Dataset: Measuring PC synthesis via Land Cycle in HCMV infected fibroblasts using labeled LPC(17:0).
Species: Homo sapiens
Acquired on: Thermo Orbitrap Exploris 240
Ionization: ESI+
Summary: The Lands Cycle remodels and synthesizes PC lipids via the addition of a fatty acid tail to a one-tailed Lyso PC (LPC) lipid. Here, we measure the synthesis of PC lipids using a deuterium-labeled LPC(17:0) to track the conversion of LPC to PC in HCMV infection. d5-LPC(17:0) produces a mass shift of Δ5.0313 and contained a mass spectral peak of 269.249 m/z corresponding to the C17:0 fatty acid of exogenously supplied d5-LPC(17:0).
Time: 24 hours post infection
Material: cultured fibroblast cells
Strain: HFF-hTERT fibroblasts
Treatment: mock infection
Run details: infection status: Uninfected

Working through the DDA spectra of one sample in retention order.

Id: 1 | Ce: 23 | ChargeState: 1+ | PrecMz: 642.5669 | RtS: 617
(69.9961 154)
(102.1279 401)
(191.1068 235) C12H15O2+
(229.9312 176)
(297.2451 188) C21H31N+•
(423.0651 192)
(425.3623 617) C26H49O4+
(453.3922 826)
(481.4246 1000) C30H57O4+
(571.2998 224)
Result: The ion is C38H76NO6+. Confidence 1.00.

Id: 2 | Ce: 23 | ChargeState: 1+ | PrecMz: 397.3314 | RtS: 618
(56.0283 8)
(57.0699 69) C4H9+
(71.0855 30) C5H11+
(81.0698 91) C6H9+
(85.1011 16) C6H13+
(95.0855 26) C7H11+
(99.0804 12) C6H11O+
(102.9227 8)
(109.1011 22) C8H13+
(127.1117 121) C8H15O+
(134.1179 8)
(137.1326 13) C10H17+
(155.1431 104) C10H19O+
(296.1882 9)
(397.3312 1000) C24H45O4+ precursor
Result: The ion is C24H45O4+. Likely class: Fatty Acyls. Possibly formed in the source. Confidence 0.99.

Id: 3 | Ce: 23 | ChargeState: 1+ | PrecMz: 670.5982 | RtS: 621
(92.0234 171)
(102.1275 1000)
(188.8438 156)
(264.1597 166) C15H22NO3+
(369.3023 288)
(397.3298 215)
(407.9146 171)
(425.3622 401) C26H49O4+
(453.3906 200)
(481.4253 840) C30H57O4+
(509.4554 825) C32H61O4+
Result: The ion is C40H80NO6+. Confidence 0.99.

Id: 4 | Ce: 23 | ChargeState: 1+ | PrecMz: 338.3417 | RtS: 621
(85.1012 14) C6H13+
(95.0858 15) C7H11+
(97.1011 21) C7H13+
(111.1166 19) C8H15+
(233.0227 16)
(303.3047 61) C22H39+
(321.3159 122) C22H41O+
(338.3417 1000) C22H44NO+ precursor
Result: The ion is C22H44NO+. Confidence 1.00.

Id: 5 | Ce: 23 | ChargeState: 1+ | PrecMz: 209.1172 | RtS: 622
(135.0804 777) C9H11O+
(149.0235 25)
(209.1171 1000) C12H17O3+ precursor
Result: The ion is C12H17O3+. Confidence 0.97.

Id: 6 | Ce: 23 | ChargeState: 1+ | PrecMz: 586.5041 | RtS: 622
(62.0878 105)
(76.9148 114)
(89.0599 191)
(133.0862 317)
(177.1119 125)
(191.9315 121)
(216.2425 108)
(224.0858 108)
(369.2998 259) C22H41O4+
(397.3311 1000) C24H45O4+
(425.3622 959) C26H49O4+
(466.9930 107)
(569.4258 203)
Result: Best ion formula, uncertain: C34H68NO6+.

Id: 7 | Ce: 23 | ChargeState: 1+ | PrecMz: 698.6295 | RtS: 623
(102.1277 700)
(221.0843 252)
(225.0431 225)
(239.0940 552)
(293.8429 176)
(295.1033 588)
(299.0622 200)
(347.7723 182)
(369.1214 328)
(397.3315 394) C24H45O4+
(429.1883 151)
(481.4244 459) C30H57O4+
(509.4549 1000) C32H61O4+
(524.6790 204)
(537.4879 711) C34H65O4+
(542.4767 184) C32H64NO5+
(601.5161 325)
(620.3475 153)
Result: The ion is C42H84NO6+. Likely class: Glycerolipids. Confidence 0.99.

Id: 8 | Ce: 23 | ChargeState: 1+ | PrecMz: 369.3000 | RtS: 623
(57.0699 144) C4H9+
(67.0542 15) C5H7+
(81.0699 59) C6H9+
(99.0805 34) C6H11O+
(109.1011 34) C8H13+
(109.8865 9)
(127.1116 270) C8H15O+
(145.1227 12) C8H17O2+
(155.1433 10)
(327.0793 14)
(338.3253 10)
(354.8397 9)
(360.1147 10)
(369.2998 1000) C22H41O4+ precursor
Result: The ion is C22H41O4+. Confidence 1.00.

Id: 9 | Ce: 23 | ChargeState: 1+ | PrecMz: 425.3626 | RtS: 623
(57.0698 29) C4H9+
(71.0854 28) C5H11+
(81.0699 73) C6H9+
(95.0854 36) C7H11+
(99.0803 23) C6H11O+
(127.1115 57) C8H15O+
(147.0220 11)
(153.1826 13)
(155.1427 90) C10H19O+
(170.9941 14)
(183.1741 24) C12H23O+
(425.3623 1000) C26H49O4+ precursor
Result: The ion is C26H49O4+. Possibly formed in the source. Confidence 1.00.

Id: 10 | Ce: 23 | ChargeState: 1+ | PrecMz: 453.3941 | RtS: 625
(71.0855 45) C5H11+
(81.0699 67) C6H9+
(95.0856 36) C7H11+
(102.9917 26)
(155.1431 68) C10H19O+
(241.1344 30)
(453.3936 1000) C28H53O4+ precursor
Result: The ion is C28H53O4+. Confidence 0.99.

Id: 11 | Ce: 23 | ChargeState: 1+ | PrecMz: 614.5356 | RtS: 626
(93.9938 108)
(102.1276 167)
(105.0251 118)
(133.0858 188)
(136.9457 129)
(306.7218 122)
(357.0683 169)
(359.0688 149)
(397.3304 473) C24H45O4+
(415.2529 154)
(425.3630 1000) C26H49O4+
(453.3949 624) C28H53O4+
(457.1299 106)
(519.4699 116)
Result: Ion C36H72NO6+, likely [M+NH4]+ of C36H68O6; structure open. Confidence 0.96.

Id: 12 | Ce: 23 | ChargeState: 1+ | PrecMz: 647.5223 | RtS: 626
(118.1614 24)
(121.0261 26) C5H6NaO2+
(647.5229 1000) C38H72NaO6+ precursor
Result: Best ion formula, uncertain: C38H72NaO6+.

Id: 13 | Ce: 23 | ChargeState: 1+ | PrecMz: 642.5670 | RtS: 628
(102.1277 622)
(135.0968 175)
(170.8165 192)
(191.1073 196) C12H15O2+
(345.1430 167)
(397.3321 280) C24H45O4+
(425.3622 904) C26H49O4+
(453.3933 1000) C28H53O4+
(481.4256 974) C30H57O4+
(550.0634 225)
Result: The ion is C38H76NO6+. Likely class: Glycerolipids. Confidence 1.00.

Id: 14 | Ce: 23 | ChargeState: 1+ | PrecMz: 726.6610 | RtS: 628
(101.1103 184)
(102.1276 873)
(222.1117 143) C12H16NO3+
(384.2241 153)
(425.3620 454) C26H49O4+
(453.3947 276) C28H53O4+
(481.4272 403)
(494.5340 156)
(509.4555 548) C32H61O4+
(537.4873 1000) C34H65O4+
(555.3403 164)
(565.5198 441) C36H69O4+
(654.9449 168)
(689.8071 151)
(702.5580 138)
Result: The ion is C44H88NO6+. Confidence 0.99.

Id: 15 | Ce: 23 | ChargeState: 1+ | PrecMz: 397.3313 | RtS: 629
(57.0699 85) C4H9+
(71.0855 19) C5H11+
(81.0698 97) C6H9+
(85.1013 19) C6H13+
(95.0855 21) C7H11+
(99.0804 21) C6H11O+
(107.0423 9)
(109.1009 14) C8H13+
(127.1116 123) C8H15O+
(134.1178 9)
(137.1327 11) C10H17+
(155.1430 103) C10H19O+
(207.1442 7)
(217.1677 8)
(397.3310 1000) C24H45O4+ precursor
Result: The ion is C24H45O4+. Confidence 0.99.

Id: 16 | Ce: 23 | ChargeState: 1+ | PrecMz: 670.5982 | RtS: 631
(97.1043 180)
(102.1276 1000)
(183.9180 159)
(311.9203 165)
(331.8626 168)
(364.1651 157)
(369.3001 280) C22H41O4+
(374.4438 191)
(397.3317 483) C24H45O4+
(425.3630 488) C26H49O4+
(432.4050 154) C25H54NO4+
(448.3242 179)
(453.3938 463) C28H53O4+
(481.4252 547) C30H57O4+
(489.8692 191)
(509.4572 867) C32H61O4+
(512.7084 172)
Result: The ion is C40H80NO6+. Confidence 0.99.

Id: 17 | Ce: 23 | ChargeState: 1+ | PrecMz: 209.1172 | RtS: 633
(135.0804 806) C9H11O+
(149.0233 30)
(209.1172 1000) C12H17O3+ precursor
Result: The ion is C12H17O3+. Confidence 0.98.

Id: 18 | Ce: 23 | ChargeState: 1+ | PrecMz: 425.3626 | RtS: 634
(57.0699 42) C4H9+
(69.0533 14)
(71.0855 20) C5H11+
(81.0698 77) C6H9+
(83.0854 16) C6H11+
(85.1012 28) C6H13+
(95.0854 45) C7H11+
(98.0597 13)
(98.0815 13)
(99.0804 19) C6H11O+
(100.0793 14)
(109.1012 17) C8H13+
(127.1115 38) C8H15O+
(137.1325 17) C10H17+
(155.1431 86) C10H19O+
(183.1742 43) C12H23O+
(224.9913 16)
(425.3623 1000) C26H49O4+ precursor
Result: The ion is C26H49O4+. Possibly formed in the source. Confidence 1.00.

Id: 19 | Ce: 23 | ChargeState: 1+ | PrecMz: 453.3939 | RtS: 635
(57.0698 52) C4H9+
(67.0005 34)
(71.0854 46) C5H11+
(81.0697 48) C6H9+
(85.1012 33) C6H13+
(89.0595 34)
(95.0858 36) C7H11+
(99.0803 33) C6H11O+
(107.9956 29)
(109.1011 56) C8H13+
(127.1114 38) C8H15O+
(155.1430 50) C10H19O+
(453.3939 1000) C28H53O4+ precursor
Result: The ion is C28H53O4+. Confidence 0.94.

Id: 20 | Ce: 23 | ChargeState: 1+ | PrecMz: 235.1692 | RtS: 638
(57.0752 12)
(61.0656 11) C3H9O+
(73.0900 12)
(135.0806 19) C9H11O+
(235.1693 1000) C15H23O2+ precursor
Result: The ion is C15H23O2+. Confidence 0.95.

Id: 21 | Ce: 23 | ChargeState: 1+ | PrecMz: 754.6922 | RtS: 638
(85.1012 153) C6H13+
(102.1277 1000)
(177.8956 142)
(188.8930 141)
(263.9896 134)
(269.7903 131)
(276.3361 128)
(331.3149 156)
(377.3057 217) C24H41O3+
(391.3214 389) C25H43O3+
(453.3942 356) C28H53O4+
(481.4260 468) C30H57O4+
(509.4562 477) C32H61O4+
(537.4883 702) C34H65O4+
(565.5175 610) C36H69O4+
(638.9695 150)
Result: The ion is C46H92NO6+. Confidence 1.00.

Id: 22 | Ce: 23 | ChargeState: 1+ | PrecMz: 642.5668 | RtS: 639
(102.1277 709)
(137.9756 157)
(191.1066 256) C12H15O2+
(220.2791 171)
(325.1815 191)
(365.3451 172)
(397.3305 281) C24H45O4+
(425.3625 490) C26H49O4+
(453.3937 1000) C28H53O4+
(481.4241 703) C30H57O4+
(560.9838 162)
(588.3232 166)
Result: The ion is C38H76NO6+. Likely class: Glycerolipids. Confidence 1.00.

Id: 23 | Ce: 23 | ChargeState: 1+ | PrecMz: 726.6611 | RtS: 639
(102.1278 1000)
(115.8418 203)
(192.9118 202)
(360.6516 199)
(363.2902 226) C23H39O3+
(425.3633 490) C26H49O4+
(468.8754 192)
(489.3126 207)
(509.4561 486) C32H61O4+
(537.4890 858) C34H65O4+
(565.5204 438) C36H69O4+
(639.4224 208)
Result: The ion is C44H88NO6+. Confidence 0.99.

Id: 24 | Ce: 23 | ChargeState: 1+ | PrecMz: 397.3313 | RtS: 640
(57.0699 76) C4H9+
(67.0543 14) C5H7+
(71.0855 32) C5H11+
(81.0698 95) C6H9+
(85.1010 15) C6H13+
(94.0545 7)
(95.0855 27) C7H11+
(99.0804 27) C6H11O+
(109.1011 17) C8H13+
(127.1117 124) C8H15O+
(134.1177 10)
(137.1322 12) C10H17+
(155.1430 100) C10H19O+
(170.0327 7)
(199.8640 7)
(397.3311 1000) C24H45O4+ precursor
Result: The ion is C24H45O4+. Possibly formed in the source. Confidence 0.99.

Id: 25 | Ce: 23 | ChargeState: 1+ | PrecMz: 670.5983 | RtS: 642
(72.0067 207)
(85.8885 171)
(89.0068 190)
(102.1278 879)
(164.0254 176)
(369.3011 218)
(397.3315 270) C24H45O4+
(425.3599 336)
(453.3935 655) C28H53O4+
(476.9693 186)
(481.4249 631) C30H57O4+
(509.4569 1000) C32H61O4+
(512.9363 197)
Result: The ion is C40H80NO6+. Confidence 0.99.
